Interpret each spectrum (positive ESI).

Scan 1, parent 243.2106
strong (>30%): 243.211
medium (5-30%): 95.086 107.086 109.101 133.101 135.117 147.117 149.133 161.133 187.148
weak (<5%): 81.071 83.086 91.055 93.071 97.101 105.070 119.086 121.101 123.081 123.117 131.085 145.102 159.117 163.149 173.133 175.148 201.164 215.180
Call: The ion is C18H27+. Confidence 1.00. RT 16.8 min. CE 25.
Annotated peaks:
243.211 = C18H27+ precursor
215.180 = C16H23+ (C2H4 lost)
201.164 = C15H21+ (C3H6 lost)
187.148 = C14H19+ (C4H8 lost)
175.148 = C13H19+ (C5H8 lost)
173.133 = C13H17+ (C5H10 lost)
163.149 = C12H19+ (C6H8 lost)
161.133 = C12H17+ (C6H10 lost)
159.117 = C12H15+ (C6H12 lost)
149.133 = C11H17+ (C7H10 lost)
147.117 = C11H15+ (C7H12 lost)
145.102 = C11H13+ (C7H14 lost)
135.117 = C10H15+ (C8H12 lost)
133.101 = C10H13+ (C8H14 lost)
131.085 = C10H11+ (C8H16 lost)
123.117 = C9H15+ (C9H12 lost)
121.101 = C9H13+ (C9H14 lost)
119.086 = C9H11+ (C9H16 lost)
109.101 = C8H13+ (C10H14 lost)
107.086 = C8H11+ (C10H16 lost)
105.070 = C8H9+ (C10H18 lost)
97.101 = C7H13+ (C11H14 lost)
95.086 = C7H11+ (C11H16 lost)
93.071 = C7H9+ (C11H18 lost)
91.055 = C7H7+ (C11H20 lost)
83.086 = C6H11+ (C12H16 lost)
81.071 = C6H9+ (C12H18 lost)

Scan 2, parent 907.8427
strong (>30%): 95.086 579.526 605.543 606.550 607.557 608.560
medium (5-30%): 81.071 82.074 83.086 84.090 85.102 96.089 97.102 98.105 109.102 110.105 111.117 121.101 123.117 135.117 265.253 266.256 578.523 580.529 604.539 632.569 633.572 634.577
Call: The ion is C56H111N2O6+. Another ion of the same compound would help confirm this. Confidence 0.95. RT 16.8 min. CE 25.
Annotated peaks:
633.572 = C40H75NO4+•
606.550 = C38H72NO4+
135.117 = C10H15+
123.117 = C9H15+
121.101 = C9H13+
111.117 = C8H15+
109.102 = C8H13+
97.102 = C7H13+
95.086 = C7H11+
85.102 = C6H13+
83.086 = C6H11+
81.071 = C6H9+

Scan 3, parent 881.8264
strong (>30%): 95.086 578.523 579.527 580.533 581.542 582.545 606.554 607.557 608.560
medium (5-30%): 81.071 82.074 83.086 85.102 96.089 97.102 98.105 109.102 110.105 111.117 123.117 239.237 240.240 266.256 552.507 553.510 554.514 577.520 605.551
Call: The ion is C54H109N2O6+. Another ion of the same compound would help confirm this. Confidence 0.94. RT 16.9 min. CE 25.
Annotated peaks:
605.551 = C34H73N2O6+
580.533 = C36H70NO4+
123.117 = C9H15+
111.117 = C8H15+
109.102 = C8H13+
97.102 = C7H13+
95.086 = C7H11+
85.102 = C6H13+
83.086 = C6H11+
81.071 = C6H9+

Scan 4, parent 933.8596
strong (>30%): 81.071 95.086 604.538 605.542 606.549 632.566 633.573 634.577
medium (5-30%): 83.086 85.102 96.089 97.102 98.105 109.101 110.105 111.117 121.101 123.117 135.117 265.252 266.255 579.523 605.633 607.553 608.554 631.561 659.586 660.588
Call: The ion is C58H113N2O6+. Another ion of the same compound would help confirm this. Confidence 0.94. RT 16.9 min. CE 25.
Annotated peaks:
633.573 = C40H75NO4+•
606.549 = C38H72NO4+
605.542 = C38H71NO4+•
135.117 = C10H15+
123.117 = C9H15+
121.101 = C9H13+
111.117 = C8H15+
109.101 = C8H13+
97.102 = C7H13+
95.086 = C7H11+
85.102 = C6H13+
83.086 = C6H11+
81.071 = C6H9+

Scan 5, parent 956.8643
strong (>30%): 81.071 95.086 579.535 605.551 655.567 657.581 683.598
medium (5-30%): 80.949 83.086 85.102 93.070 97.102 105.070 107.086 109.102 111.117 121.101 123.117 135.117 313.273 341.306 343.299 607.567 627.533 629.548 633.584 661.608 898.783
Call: triacylglycerol; TG 58:4; C61H110O6; [M+NH4]+. RT 17.0 min. CE 25.
Annotated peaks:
633.584 = C41H77O4+
135.117 = C10H15+
123.117 = C9H15+
121.101 = C9H13+
111.117 = C8H15+
109.102 = C8H13+
107.086 = C8H11+
105.070 = C8H9+
97.102 = C7H13+
95.086 = C7H11+
93.070 = C7H9+
85.102 = C6H13+
83.086 = C6H11+
81.071 = C6H9+

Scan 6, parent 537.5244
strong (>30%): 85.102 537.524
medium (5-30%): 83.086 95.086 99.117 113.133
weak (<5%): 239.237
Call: The ion is best explained as C35H69O3+. RT 17.0 min. CE 25.
Annotated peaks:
537.524 = C35H69O3+ precursor
113.133 = C8H17+
99.117 = C7H15+
95.086 = C7H11+
85.102 = C6H13+
83.086 = C6H11+

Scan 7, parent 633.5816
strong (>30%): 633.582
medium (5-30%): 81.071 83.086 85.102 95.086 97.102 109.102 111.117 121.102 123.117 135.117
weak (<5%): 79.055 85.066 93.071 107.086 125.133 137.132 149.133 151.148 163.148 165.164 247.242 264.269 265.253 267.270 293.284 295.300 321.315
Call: The ion is C41H77O4+. Class: Glycerolipids. Confidence 0.94. RT 17.1 min. CE 25.
Annotated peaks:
633.582 = C41H77O4+ precursor
295.300 = C20H39O+
267.270 = C18H35O+
265.253 = C18H33O+
247.242 = C18H31+
165.164 = C12H21+
151.148 = C11H19+
149.133 = C11H17+
137.132 = C10H17+
135.117 = C10H15+
125.133 = C9H17+
123.117 = C9H15+
121.102 = C9H13+
111.117 = C8H15+
109.102 = C8H13+
107.086 = C8H11+
97.102 = C7H13+
95.086 = C7H11+
93.071 = C7H9+
85.102 = C6H13+
85.066 = C5H9O+
83.086 = C6H11+
81.071 = C6H9+
79.055 = C6H7+

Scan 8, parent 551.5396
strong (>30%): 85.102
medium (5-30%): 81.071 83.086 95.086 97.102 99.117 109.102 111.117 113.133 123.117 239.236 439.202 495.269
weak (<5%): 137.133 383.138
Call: The ion is C36H71O3+. Confidence 0.97. RT 17.1 min. CE 25.
Annotated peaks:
137.133 = C10H17+
123.117 = C9H15+
113.133 = C8H17+
111.117 = C8H15+
109.102 = C8H13+
99.117 = C7H15+
97.102 = C7H13+
95.086 = C7H11+
85.102 = C6H13+
83.086 = C6H11+
81.071 = C6H9+

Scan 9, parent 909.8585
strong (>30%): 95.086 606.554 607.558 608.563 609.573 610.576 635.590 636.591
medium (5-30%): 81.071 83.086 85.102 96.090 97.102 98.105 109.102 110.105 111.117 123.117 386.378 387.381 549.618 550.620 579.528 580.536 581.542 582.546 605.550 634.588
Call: The ion is C56H113N2O6+. Another ion of the same compound would help confirm this. Confidence 0.96. RT 17.1 min. CE 25.
Annotated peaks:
608.563 = C38H74NO4+
605.550 = C34H73N2O6+
123.117 = C9H15+
111.117 = C8H15+
109.102 = C8H13+
97.102 = C7H13+
95.086 = C7H11+
85.102 = C6H13+
83.086 = C6H11+
81.071 = C6H9+

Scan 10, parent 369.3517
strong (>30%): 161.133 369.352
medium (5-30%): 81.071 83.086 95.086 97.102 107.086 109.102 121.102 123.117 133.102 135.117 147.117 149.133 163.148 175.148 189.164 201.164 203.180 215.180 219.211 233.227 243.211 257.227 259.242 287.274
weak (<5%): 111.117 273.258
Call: The ion is C27H45+. Class: Steroids and steroid derivatives. May be an in-source fragment. Confidence 1.00. RT 17.1 min. CE 25.
Annotated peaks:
369.352 = C27H45+ precursor
273.258 = C20H33+ (C7H12 lost)
259.242 = C19H31+ (C8H14 lost)
257.227 = C19H29+ (C8H16 lost)
233.227 = C17H29+ (C10H16 lost)
219.211 = C16H27+ (C11H18 lost)
215.180 = C16H23+ (C11H22 lost)
203.180 = C15H23+ (C12H22 lost)
201.164 = C15H21+ (C12H24 lost)
189.164 = C14H21+ (C13H24 lost)
175.148 = C13H19+ (C14H26 lost)
163.148 = C12H19+
161.133 = C12H17+
149.133 = C11H17+
147.117 = C11H15+
135.117 = C10H15+
133.102 = C10H13+
123.117 = C9H15+
121.102 = C9H13+
111.117 = C8H15+
109.102 = C8H13+
107.086 = C8H11+
97.102 = C7H13+
95.086 = C7H11+
83.086 = C6H11+
81.071 = C6H9+

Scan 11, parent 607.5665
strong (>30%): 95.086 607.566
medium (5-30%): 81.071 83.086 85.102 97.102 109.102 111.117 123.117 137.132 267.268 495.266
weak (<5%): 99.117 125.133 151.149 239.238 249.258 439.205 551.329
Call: The ion is C39H75O4+. Confidence 1.00. RT 17.1 min. CE 25.
Annotated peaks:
607.566 = C39H75O4+ precursor
239.238 = C16H31O+
151.149 = C11H19+
137.132 = C10H17+
125.133 = C9H17+
123.117 = C9H15+
111.117 = C8H15+
109.102 = C8H13+
99.117 = C7H15+
97.102 = C7H13+
95.086 = C7H11+
85.102 = C6H13+
83.086 = C6H11+
81.071 = C6H9+

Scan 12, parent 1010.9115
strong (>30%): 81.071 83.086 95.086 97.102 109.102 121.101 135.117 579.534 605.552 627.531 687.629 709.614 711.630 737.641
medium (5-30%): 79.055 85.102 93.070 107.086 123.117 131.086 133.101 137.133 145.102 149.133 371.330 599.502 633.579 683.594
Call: The ion is C65H120NO6+. Confidence 0.99. RT 17.1 min. CE 25.
Annotated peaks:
605.552 = C39H73O4+
149.133 = C11H17+
145.102 = C11H13+
137.133 = C10H17+
135.117 = C10H15+
133.101 = C10H13+
131.086 = C10H11+
123.117 = C9H15+
121.101 = C9H13+
109.102 = C8H13+
107.086 = C8H11+
97.102 = C7H13+
95.086 = C7H11+
93.070 = C7H9+
85.102 = C6H13+
83.086 = C6H11+
81.071 = C6H9+
79.055 = C6H7+

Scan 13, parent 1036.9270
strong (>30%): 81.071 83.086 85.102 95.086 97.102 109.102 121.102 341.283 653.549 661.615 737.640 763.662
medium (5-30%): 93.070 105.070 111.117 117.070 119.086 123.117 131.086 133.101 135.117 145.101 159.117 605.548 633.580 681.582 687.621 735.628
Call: The ion is C67H122NO6+. Confidence 0.92. RT 17.2 min. CE 25.
Annotated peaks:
763.662 = C51H87O4+
687.621 = C44H81NO4+•
661.615 = C43H81O4+
159.117 = C12H15+
145.101 = C11H13+
135.117 = C10H15+
133.101 = C10H13+
131.086 = C10H11+
123.117 = C9H15+
121.102 = C9H13+
119.086 = C9H11+
117.070 = C9H9+
111.117 = C8H15+
109.102 = C8H13+
105.070 = C8H9+
97.102 = C7H13+
95.086 = C7H11+
93.070 = C7H9+
85.102 = C6H13+
83.086 = C6H11+
81.071 = C6H9+

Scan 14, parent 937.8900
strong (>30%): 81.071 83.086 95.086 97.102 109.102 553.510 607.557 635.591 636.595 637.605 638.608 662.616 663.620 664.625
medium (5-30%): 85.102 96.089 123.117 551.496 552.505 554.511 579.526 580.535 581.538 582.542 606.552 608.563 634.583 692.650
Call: The ion is C58H117N2O6+. Another ion of the same compound would help confirm this. Confidence 0.97. RT 17.3 min. CE 25.
Annotated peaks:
664.625 = C42H82NO4+
636.595 = C40H78NO4+
608.563 = C38H74NO4+
123.117 = C9H15+
109.102 = C8H13+
97.102 = C7H13+
95.086 = C7H11+
85.102 = C6H13+
83.086 = C6H11+
81.071 = C6H9+

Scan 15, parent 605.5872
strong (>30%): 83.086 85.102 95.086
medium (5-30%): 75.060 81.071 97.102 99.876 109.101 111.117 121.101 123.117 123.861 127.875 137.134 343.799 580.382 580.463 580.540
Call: Level 4: C40H77O3+. RT 17.3 min. CE 25.
Annotated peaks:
137.134 = C10H17+
123.117 = C9H15+
121.101 = C9H13+
111.117 = C8H15+
109.101 = C8H13+
97.102 = C7H13+
95.086 = C7H11+
85.102 = C6H13+
83.086 = C6H11+
81.071 = C6H9+

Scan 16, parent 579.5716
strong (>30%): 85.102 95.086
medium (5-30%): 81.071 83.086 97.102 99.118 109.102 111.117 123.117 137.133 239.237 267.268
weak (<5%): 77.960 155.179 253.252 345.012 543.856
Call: The ion is best explained as C38H75O3+. RT 17.3 min. CE 25.
Annotated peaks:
137.133 = C10H17+
123.117 = C9H15+
111.117 = C8H15+
109.102 = C8H13+
99.118 = C7H15+
97.102 = C7H13+
95.086 = C7H11+
85.102 = C6H13+
83.086 = C6H11+
81.071 = C6H9+

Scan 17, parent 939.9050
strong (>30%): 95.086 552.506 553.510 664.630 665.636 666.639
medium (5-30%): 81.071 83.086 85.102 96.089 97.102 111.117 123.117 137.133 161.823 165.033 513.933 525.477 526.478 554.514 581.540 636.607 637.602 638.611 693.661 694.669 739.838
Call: The ion is C58H119N2O6+. Another ion of the same compound would help confirm this. Confidence 0.93. RT 17.5 min. CE 25.
Annotated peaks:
638.611 = C40H80NO4+
137.133 = C10H17+
123.117 = C9H15+
111.117 = C8H15+
97.102 = C7H13+
95.086 = C7H11+
85.102 = C6H13+
83.086 = C6H11+
81.071 = C6H9+

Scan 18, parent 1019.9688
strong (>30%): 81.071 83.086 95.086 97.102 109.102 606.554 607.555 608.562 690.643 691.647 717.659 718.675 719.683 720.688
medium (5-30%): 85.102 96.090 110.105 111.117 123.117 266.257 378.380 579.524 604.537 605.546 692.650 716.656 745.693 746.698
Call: The ion is C64H127N2O6+. Another ion of the same compound would help confirm this. Confidence 0.97. RT 17.6 min. CE 25.
Annotated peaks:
720.688 = C46H90NO4+
718.675 = C46H88NO4+
690.643 = C44H84NO4+
123.117 = C9H15+
111.117 = C8H15+
109.102 = C8H13+
97.102 = C7H13+
95.086 = C7H11+
85.102 = C6H13+
83.086 = C6H11+
81.071 = C6H9+

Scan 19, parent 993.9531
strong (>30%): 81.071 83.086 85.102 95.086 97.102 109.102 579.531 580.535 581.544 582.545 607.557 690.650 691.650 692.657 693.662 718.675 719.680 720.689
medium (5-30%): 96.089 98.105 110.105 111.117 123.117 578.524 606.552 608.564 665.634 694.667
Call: The ion is C62H125N2O6+. Another ion of the same compound would help confirm this. Confidence 0.95. RT 17.7 min. CE 25.
Annotated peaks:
720.689 = C46H90NO4+
692.657 = C44H86NO4+
608.564 = C38H74NO4+
123.117 = C9H15+
111.117 = C8H15+
109.102 = C8H13+
97.102 = C7H13+
95.086 = C7H11+
85.102 = C6H13+
83.086 = C6H11+
81.071 = C6H9+

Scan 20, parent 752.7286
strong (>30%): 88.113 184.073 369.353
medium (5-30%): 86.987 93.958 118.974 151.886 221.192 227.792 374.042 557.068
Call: Precursor ion composition C51H94NO2+; no structure assigned. RT 17.7 min. CE 25.
Annotated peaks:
369.353 = C27H45+
221.192 = C15H25O+

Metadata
Sample origin: Homo sapiens
Instrument: Thermo Q Exactive Orbitrap
Medium: DMEM with 10% fetal bovine serum
Strain: RCC4
Material: renal cancer cells
Extract: methanol-chloroform lipid extraction
Method: positive ion mode
Genotype: STBD1 knockdown (shSTBD1)
Title: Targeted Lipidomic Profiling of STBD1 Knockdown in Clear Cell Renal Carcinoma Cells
